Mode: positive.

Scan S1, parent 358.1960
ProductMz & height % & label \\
84.0460 & 15 & C4H6NO+ \\
84.0819 & 21 & C5H10N+ \\
110.0713 & 100 & C5H8N3+ \\
116.0699 & 37 & C5H10NO2+ \\
129.1020 & 51 & C6H13N2O+ \\
156.0753 & 16 & C6H10N3O2+ \\
166.0632 & 13 &  \\
176.1183 & 34 & C10H14N3+ \\
181.0611 & 16 & C8H9N2O3+ \\
197.1264 & 19 & C10H17N2O2+ \\
199.1082 & 20 & C9H15N2O3+ \\
226.1203 & 25 &  \\
234.1225 & 17 &  \\
337.1453 & 14 &  \\
Call: C16H28N3O6+; most likely C16H27N3O6 as [M+H]+. No structure assigned. Class: Carboxylic acids and derivatives. Confidence 0.97. tR 2.0 min.

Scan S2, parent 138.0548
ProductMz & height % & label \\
62.9235 & 4 &  \\
76.9787 & 4 &  \\
77.0363 & 4 &  \\
90.0439 & 3 &  \\
91.0540 & 3 &  \\
92.0497 & 100 & C6H6N+ loss of CH2O2 \\
93.0518 & 12 &  \\
98.9552 & 3 &  \\
98.9790 & 3 &  \\
107.0556 & 3 &  \\
109.0744 & 3 &  \\
110.0586 & 7 & C6H8NO+ loss of CO \\
120.0441 & 92 & C7H6NO+ loss of H2O \\
121.0471 & 16 &  \\
Call: [M+H]+, C7H7NO2, Nc1ccccc1C(=O)O, 2-Aminobenzoic acid [level 2] Ambiguous: 2-Pyridylacetic acid (O=C(O)Cc1ccccn1) fits too. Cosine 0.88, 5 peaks. tR 2.1 min.

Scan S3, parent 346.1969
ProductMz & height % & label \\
86.0974 & 89 & C5H12N+ \\
110.0718 & 62 & C5H8N3+ \\
118.0871 & 53 & C5H12NO2+ \\
127.0862 & 43 & C6H11N2O+ \\
129.1019 & 37 & C6H13N2O+ \\
142.0859 & 34 & C7H12NO2+ \\
152.0707 & 41 & C8H10NO2+ \\
156.0762 & 73 & C6H10N3O2+ \\
169.1338 & 39 & C9H17N2O+ \\
173.0914 & 40 & C7H13N2O3+ \\
187.1083 & 100 & C8H15N2O3+ \\
198.0765 & 51 & C9H12NO4+ \\
201.1231 & 91 & C9H17N2O3+ \\
233.1130 & 87 & C9H17N2O5+ \\
Call: C15H28N3O6+; most likely C15H27N3O6 as [M+H]+. No structure assigned. Confidence 0.95. tR 2.5 min.

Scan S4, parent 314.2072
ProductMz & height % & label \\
86.0975 & 4 &  \\
98.0969 & 18 & C6H12N+ \\
112.1124 & 29 &  \\
118.0850 & 4 & C5H12NO2+ \\
129.1027 & 4 &  \\
141.1380 & 6 &  \\
155.1182 & 100 & C8H15N2O+ \\
156.0775 & 3 &  \\
156.1209 & 10 &  \\
169.1339 & 18 & C9H17N2O+ \\
183.1131 & 3 & C9H15N2O2+ \\
197.1290 & 7 &  \\
201.1238 & 68 & C9H17N2O3+ \\
202.1275 & 6 &  \\
Call: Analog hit: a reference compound | CC(CC(N)=O)NCC(=O)NC(C(=O)O)C(C)C | [M+H]+ | delta +54.0470 | +C4H6. (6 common, 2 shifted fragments) So [M+H]+ of C15H27N3O4. The scaffold is a hypothesis. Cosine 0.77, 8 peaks. tR 2.6 min.

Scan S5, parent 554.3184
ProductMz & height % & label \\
120.0805 & 11 & C8H10N+ \\
136.0757 & 6 & C8H10NO+ \\
141.1014 & 7 & C7H13N2O+ \\
147.0759 & 6 & C5H11N2O3+ \\
169.1330 & 12 & C9H17N2O+ \\
183.1486 & 27 & C10H19N2O+ \\
211.1441 & 39 & C11H19N2O2+ \\
212.1456 & 7 &  \\
227.1037 & 8 & C10H15N2O4+ \\
244.1281 & 20 &  \\
245.1131 & 100 & C10H17N2O5+ \\
246.1157 & 13 &  \\
310.2106 & 7 &  \\
554.3172 & 8 & C26H44N5O8+ precursor \\
Call: C26H44N5O8+; most likely C26H43N5O8 as [M+H]+. No structure assigned. Confidence 0.92. tR 3.0 min.
Candidates for C26H43N5O8 [M+H]+, with the chance of each: CC(C)CC(N)C(=O)N1CCCC1C(=O)NC(C(=O)N1CCCC1C(=O)NC(CCC(=O)O)C(=O)O)C(C)C (in silico) (9%) | CCC(C)C(N)C(=O)N1CCCC1C(=O)NC(C(=O)N1CCCC1C(=O)NC(CCC(=O)O)C(=O)O)C(C)C (in silico) (3%) | something else (88%)

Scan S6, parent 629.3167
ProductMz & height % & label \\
155.0819 & 42 & C7H11N2O2+ \\
186.1233 & 11 & C8H16N3O2+ \\
187.0711 & 16 &  \\
187.1072 & 8 & C8H15N2O3+ \\
243.1337 & 23 &  \\
256.1283 & 10 &  \\
261.1439 & 7 &  \\
284.1239 & 64 & C12H18N3O5+ \\
285.1267 & 9 &  \\
302.1347 & 8 & C12H20N3O6+ \\
318.1649 & 9 &  \\
397.2077 & 7 &  \\
415.2187 & 100 &  \\
416.2212 & 22 &  \\
Call: C27H45N6O11+; most likely C27H44N6O11 as [M+H]+. No structure assigned. Confidence 0.94. tR 3.0 min.

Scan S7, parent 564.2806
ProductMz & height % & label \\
120.0801 & 10 & C8H10N+ \\
127.0862 & 28 & C6H11N2O+ \\
136.0752 & 11 & C8H10NO+ \\
155.0804 & 41 &  \\
162.0921 & 12 & C10H12NO+ \\
183.1477 & 16 &  \\
217.1329 & 23 & C13H17N2O+ \\
229.1541 & 26 & C11H21N2O3+ \\
230.1138 & 21 & C9H16N3O4+ \\
245.1280 & 15 & C14H17N2O2+ \\
261.1588 & 11 &  \\
263.1393 & 100 & C14H19N2O3+ \\
264.1428 & 20 &  \\
365.2198 & 14 &  \\
Call: C30H38N5O6+; most likely C30H37N5O6 as [M+H]+. No structure assigned. Class: Polypeptides. Confidence 0.92. tR 4.0 min.
Candidates for C30H37N5O6 [M+H]+, with the chance of each: NCC(=O)N1CCCC1C(=O)NC(Cc1ccccc1)C(=O)N1CCCC1C(=O)NC(Cc1ccccc1)C(=O)O (in silico) (22%) | something else (78%)

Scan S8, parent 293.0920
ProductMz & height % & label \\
104.0491 & 14 & C7H6N+ \\
120.0450 & 12 & C7H6NO+ \\
132.0448 & 28 & C8H6NO+ \\
144.0439 & 27 & C9H6NO+ \\
146.0242 & 13 &  \\
146.0603 & 26 & C9H8NO+ \\
160.0622 & 11 &  \\
162.0546 & 55 & C9H8NO2+ \\
174.0549 & 16 & C10H8NO2+ \\
223.0880 & 18 & C14H11N2O+ loss of C3H2O2 \\
233.0719 & 37 & C15H9N2O+ loss of C2H4O2 \\
234.0762 & 12 &  \\
247.0860 & 34 & C16H11N2O+ loss of CH2O2 \\
293.0904 & 100 & C17H13N2O3+ precursor \\
Call: C17H13N2O3+; most likely C17H12N2O3 as [M+H]+. No structure assigned. Confidence 0.88. tR 4.1 min.
Candidates, with the chance of each: O=C1CC2(O)c3ccccc3N3C(=O)c4ccccc4N1C32 as [M+H]+ (18%) | 2-[(2,5-dioxo-1-phenylpyrrolidin-3-yl)amino]benzoic acid, O=C(O)c1ccccc1NC1CC(=O)N(c2ccccc2)C1=O as [M+H-H2O]+ (7%) | 3-(1,2-benzoxazol-3-yl)-1-phenylpyrrolidine-2,5-dione, O=C1CC(c2noc3ccccc23)C(=O)N1c1ccccc1 as [M+H]+ (4%) | something else (71%)

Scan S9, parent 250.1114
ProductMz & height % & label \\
107.0384 & 6 &  \\
110.0735 & 4 &  \\
119.0384 & 5 &  \\
134.0459 & 40 & C5H4N5+ \\
135.0466 & 7 &  \\
140.0262 & 8 & C5H6N3S+ \\
149.9999 & 6 &  \\
151.0079 & 5 & C5H3N4S+ loss of C6H13N \\
152.0538 & 6 & C8H10NS+ loss of C3H6N4 \\
165.0241 & 18 & C6H5N4S+ loss of C5H11N \\
167.0262 & 10 &  \\
182.0491 & 100 & C6H8N5S+ loss of C5H8 \\
183.0476 & 10 &  \\
194.0500 & 10 & C7H8N5S+ loss of C4H8 \\
Call: C11H16N5S+; most likely C11H15N5S as [M+H]+. No structure assigned. Class: Imidazopyrimidines. Confidence 0.94. tR 4.5 min.
Candidates for C11H15N5S [M+H]+, with the chance of each: N-(3-methylbut-2-enyl)-2-methylsulfanyl-7H-purin-6-amine, CSc1nc(NCC=C(C)C)c2[nH]cnc2n1 (34%) | something else (66%)

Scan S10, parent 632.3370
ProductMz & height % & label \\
96.0445 & 2 &  \\
109.1005 & 4 &  \\
126.0524 & 3 &  \\
162.0753 & 28 & C6H12NO4+ \\
163.0806 & 4 &  \\
173.0191 & 3 &  \\
243.2325 & 3 &  \\
247.0594 & 4 &  \\
261.2377 & 4 &  \\
299.2577 & 100 & C18H35O3+ \\
300.2621 & 25 &  \\
301.2626 & 5 &  \\
334.0924 & 3 &  \\
437.1943 & 2 &  \\
Call: Composition C27H55NO13P+; not identified further. Confidence 0.99. tR 5.8 min.

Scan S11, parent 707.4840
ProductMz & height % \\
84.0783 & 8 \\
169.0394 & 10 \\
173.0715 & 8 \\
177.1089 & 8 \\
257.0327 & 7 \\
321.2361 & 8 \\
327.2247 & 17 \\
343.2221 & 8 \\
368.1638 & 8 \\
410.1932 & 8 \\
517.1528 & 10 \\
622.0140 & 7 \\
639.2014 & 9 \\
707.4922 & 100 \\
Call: Unassigned. tR 7.5 min.

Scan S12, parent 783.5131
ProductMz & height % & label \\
111.1206 & 4 &  \\
120.9705 & 3 &  \\
149.1346 & 5 &  \\
176.9904 & 5 &  \\
195.0028 & 100 & C3H9NaO6P+ \\
196.0051 & 6 &  \\
197.0096 & 4 &  \\
284.8143 & 6 &  \\
589.5140 & 13 &  \\
590.5248 & 5 &  \\
611.4975 & 11 &  \\
612.5002 & 7 &  \\
780.4774 & 4 &  \\
783.5174 & 20 & C41H77NaO10P+ precursor \\
Call: C41H77NaO10P+; most likely C41H77O10P as [M+Na]+. No structure assigned. Class: Glycerophospholipids. Confidence 0.85. tR 10.0 min.

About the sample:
Source given for the study: environmental samples
Acquired on: maXis
Preparation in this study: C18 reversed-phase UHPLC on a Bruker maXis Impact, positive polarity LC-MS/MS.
Setting: cave
Material: bacterial isolate
Data set: Cave Bacteria Metabolic Profiling
